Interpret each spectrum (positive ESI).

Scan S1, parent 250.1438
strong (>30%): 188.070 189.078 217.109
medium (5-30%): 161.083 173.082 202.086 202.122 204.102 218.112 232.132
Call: Composition C14H20NO3+; not identified further. Class: Indoles and derivatives. Retention time: 222 s.
Fragment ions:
188.070: C11H10NO2+ loss of C3H10O
202.086: C12H12NO2+ loss of C2H8O
204.102: C12H14NO2+ loss of C2H6O
232.132: C14H18NO2+ loss of H2O

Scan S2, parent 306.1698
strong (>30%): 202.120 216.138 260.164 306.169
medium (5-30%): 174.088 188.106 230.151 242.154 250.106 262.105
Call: Ion C17H24NO4+, likely [M+H]+ of C17H23NO4; structure open. Retention time: 232 s.
Fragment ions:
188.106: C12H14NO+
216.138: C14H18NO+ loss of C3H6O3
230.151: C15H20NO+ loss of C2H4O3
242.154: C16H20NO+ loss of CH2O2 + H2O
250.106: C13H16NO4+ loss of C4H8
260.164: C16H22NO2+ loss of CH2O2
262.105: C14H16NO4+ loss of C3H8
306.169: precursor

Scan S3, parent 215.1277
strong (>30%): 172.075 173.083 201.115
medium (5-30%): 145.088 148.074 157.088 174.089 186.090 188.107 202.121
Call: Not annotated. Retention time: 235 s.

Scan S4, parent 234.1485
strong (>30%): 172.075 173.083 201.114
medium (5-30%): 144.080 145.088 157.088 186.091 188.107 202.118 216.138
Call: Composition C14H20NO2+; not identified further. Class: Indoles and derivatives. Retention time: 236 s.
Fragment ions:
144.080: C10H10N+ loss of C4H10O2
172.075: C11H10NO+ loss of C3H10O
186.091: C12H12NO+ loss of C2H8O
188.107: C12H14NO+ loss of C2H6O
216.138: C14H18NO+ loss of H2O

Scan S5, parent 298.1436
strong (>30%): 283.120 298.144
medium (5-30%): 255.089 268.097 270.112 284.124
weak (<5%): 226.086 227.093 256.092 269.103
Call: Ion C18H20NO3+, likely [M+H]+ of C18H19NO3; structure open. Retention time: 240 s.
Fragment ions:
268.097: C16H14NO3+ loss of C2H6
270.112: C16H16NO3+ loss of C2H4
298.144: precursor

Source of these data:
Source given for the study: food metagenome
MS platform: maXis
Sample: extract: ethanol; material: food and beverage; method: C18 RP-UHPLC, Bruker maXis Impact Q-TOF, positive mode LC-MS/MS
Data set: Global Foodomics dataset 3500
